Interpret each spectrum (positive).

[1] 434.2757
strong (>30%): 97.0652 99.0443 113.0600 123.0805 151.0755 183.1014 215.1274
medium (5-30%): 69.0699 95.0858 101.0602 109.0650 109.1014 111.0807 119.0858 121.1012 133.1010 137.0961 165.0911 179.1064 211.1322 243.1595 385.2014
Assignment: Ion C21H40NO8+, likely [M+NH4]+ of C21H36O8; structure open. RT 558 s.
Peaks: 69.0699 C5H9+ | 95.0858 C7H11+ | 97.0652 C6H9O+ | 99.0443 C5H7O2+ | 101.0602 C5H9O2+ | 109.0650 C7H9O+ | 109.1014 C8H13+ | 111.0807 C7H11O+ | 113.0600 C6H9O2+ | 119.0858 C9H11+ | 121.1012 C9H13+ | 133.1010 C10H13+ | 137.0961 C9H13O+ | 151.0755 C9H11O2+ | 165.0911 C10H13O2+ | 179.1064 C11H15O2+ | 183.1014 C10H15O3+ | 211.1322 C12H19O3+ | 215.1274 C11H19O4+ | 243.1595 C13H23O4+

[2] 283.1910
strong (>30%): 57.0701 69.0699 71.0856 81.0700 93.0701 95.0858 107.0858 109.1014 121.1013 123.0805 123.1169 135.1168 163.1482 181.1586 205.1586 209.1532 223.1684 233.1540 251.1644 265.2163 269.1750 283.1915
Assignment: Ion formula C16H27O4+; adduct and structure open. RT 559 s.
Peaks: 57.0701 C4H9+ | 69.0699 C5H9+ | 71.0856 C5H11+ | 81.0700 C6H9+ | 93.0701 C7H9+ | 95.0858 C7H11+ | 107.0858 C8H11+ | 109.1014 C8H13+ | 121.1013 C9H13+ | 123.1169 C9H15+ | 135.1168 C10H15+ | 163.1482 C12H19+ | 181.1586 C12H21O+ | 205.1586 C14H21O+ | 209.1532 C13H21O2+ | 233.1540 C15H21O2+ | 251.1644 C15H23O3+ | 269.1750 C15H25O4+ | 283.1915 C16H27O4+ (precursor)

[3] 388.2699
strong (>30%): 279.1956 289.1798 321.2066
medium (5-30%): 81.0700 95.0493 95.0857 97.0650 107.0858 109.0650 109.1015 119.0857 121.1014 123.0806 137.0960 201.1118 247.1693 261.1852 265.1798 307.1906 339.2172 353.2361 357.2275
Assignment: Ion C20H38NO6+, likely [M+NH4]+ of C20H34O6; structure open. RT 559 s.
Peaks: 81.0700 C6H9+ | 95.0493 C6H7O+ | 95.0857 C7H11+ | 97.0650 C6H9O+ | 107.0858 C8H11+ | 109.0650 C7H9O+ | 109.1015 C8H13+ | 119.0857 C9H11+ | 121.1014 C9H13+ | 137.0960 C9H13O+ | 201.1118 C10H17O4+ | 261.1852 C17H25O2+ | 279.1956 C17H27O3+ | 289.1798 C18H25O3+ | 307.1906 C18H27O4+ | 321.2066 C19H29O4+ | 339.2172 C19H31O5+ | 357.2275 C19H33O6+

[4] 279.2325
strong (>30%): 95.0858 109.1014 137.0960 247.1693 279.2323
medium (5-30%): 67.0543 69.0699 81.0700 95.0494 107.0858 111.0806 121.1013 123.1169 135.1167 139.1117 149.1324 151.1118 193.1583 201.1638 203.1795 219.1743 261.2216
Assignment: Ion formula C18H31O2+; adduct and structure open. RT 561 s.
Peaks: 67.0543 C5H7+ | 69.0699 C5H9+ | 81.0700 C6H9+ | 95.0494 C6H7O+ | 95.0858 C7H11+ | 107.0858 C8H11+ | 109.1014 C8H13+ | 111.0806 C7H11O+ | 121.1013 C9H13+ | 123.1169 C9H15+ | 135.1167 C10H15+ | 137.0960 C9H13O+ | 139.1117 C9H15O+ | 149.1324 C11H17+ | 151.1118 C10H15O+ | 193.1583 C13H21O+ | 201.1638 C15H21+ | 203.1795 C15H23+ | 219.1743 C15H23O+ | 261.2216 C18H29O+ | 279.2323 C18H31O2+ (precursor)

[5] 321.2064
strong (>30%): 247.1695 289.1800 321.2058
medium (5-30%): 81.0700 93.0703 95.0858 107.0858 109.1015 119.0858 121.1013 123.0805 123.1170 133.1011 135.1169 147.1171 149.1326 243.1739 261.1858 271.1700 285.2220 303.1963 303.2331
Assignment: Ion formula C19H29O4+; adduct and structure open. RT 561 s.
Peaks: 81.0700 C6H9+ | 93.0703 C7H9+ | 95.0858 C7H11+ | 107.0858 C8H11+ | 109.1015 C8H13+ | 119.0858 C9H11+ | 121.1013 C9H13+ | 123.1170 C9H15+ | 133.1011 C10H13+ | 135.1169 C10H15+ | 147.1171 C11H15+ | 149.1326 C11H17+ | 243.1739 C17H23O+ | 247.1695 C16H23O2+ | 261.1858 C17H25O2+ | 271.1700 C18H23O2+ | 289.1800 C18H25O3+ | 303.1963 C19H27O3+ | 321.2058 C19H29O4+ (precursor)

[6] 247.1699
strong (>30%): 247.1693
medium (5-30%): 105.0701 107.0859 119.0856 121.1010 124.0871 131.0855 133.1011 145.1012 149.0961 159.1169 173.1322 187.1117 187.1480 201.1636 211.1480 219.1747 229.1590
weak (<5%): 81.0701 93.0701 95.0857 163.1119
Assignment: Ion formula C16H23O2+; adduct and structure open. RT 562 s.
Peaks: 81.0701 C6H9+ | 93.0701 C7H9+ | 95.0857 C7H11+ | 105.0701 C8H9+ | 107.0859 C8H11+ | 119.0856 C9H11+ | 121.1010 C9H13+ | 131.0855 C10H11+ | 133.1011 C10H13+ | 145.1012 C11H13+ | 149.0961 C10H13O+ | 159.1169 C12H15+ | 163.1119 C11H15O+ | 173.1322 C13H17+ | 187.1117 C13H15O+ | 187.1480 C14H19+ | 201.1636 C15H21+ | 211.1480 C16H19+ | 219.1747 C15H23O+ | 229.1590 C16H21O+ | 247.1693 C16H23O2+ (precursor)

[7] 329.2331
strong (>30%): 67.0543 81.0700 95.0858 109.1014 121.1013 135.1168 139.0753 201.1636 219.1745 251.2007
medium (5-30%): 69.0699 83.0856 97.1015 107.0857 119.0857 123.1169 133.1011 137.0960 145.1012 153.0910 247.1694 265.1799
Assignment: Ion C18H33O5+, likely [M+H]+ of C18H32O5; structure open. RT 562 s.
Peaks: 67.0543 C5H7+ | 69.0699 C5H9+ | 81.0700 C6H9+ | 83.0856 C6H11+ | 95.0858 C7H11+ | 97.1015 C7H13+ | 107.0857 C8H11+ | 109.1014 C8H13+ | 119.0857 C9H11+ | 121.1013 C9H13+ | 123.1169 C9H15+ | 133.1011 C10H13+ | 135.1168 C10H15+ | 137.0960 C9H13O+ | 139.0753 C8H11O2+ | 145.1012 C11H13+ | 153.0910 C9H13O2+ | 201.1636 C15H21+ | 219.1745 C15H23O+ | 247.1694 C16H23O2+ | 251.2007 C16H27O2+ | 265.1799 C16H25O3+

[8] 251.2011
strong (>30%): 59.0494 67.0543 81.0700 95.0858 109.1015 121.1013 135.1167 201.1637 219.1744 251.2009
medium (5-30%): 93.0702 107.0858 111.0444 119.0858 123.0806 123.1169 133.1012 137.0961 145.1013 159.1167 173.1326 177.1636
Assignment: Ion formula C16H27O2+; adduct and structure open. RT 562 s.
Peaks: 59.0494 C3H7O+ | 67.0543 C5H7+ | 81.0700 C6H9+ | 93.0702 C7H9+ | 95.0858 C7H11+ | 107.0858 C8H11+ | 109.1015 C8H13+ | 111.0444 C6H7O2+ | 119.0858 C9H11+ | 121.1013 C9H13+ | 123.1169 C9H15+ | 133.1012 C10H13+ | 135.1167 C10H15+ | 137.0961 C9H13O+ | 173.1326 C13H17+ | 177.1636 C13H21+ | 201.1637 C15H21+ | 219.1744 C15H23O+ | 251.2009 C16H27O2+ (precursor)

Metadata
Listed for the study as a whole: environmental samples, Synechococcus
Mass spectrometer: Q Exactive
Material: marine DOM extract with 5 ug/mL algae extract added
Method: positive mode, Q Exactive, MS2 DDA
Project: DOM LCMS Interlab Ring Trial - Lab 2
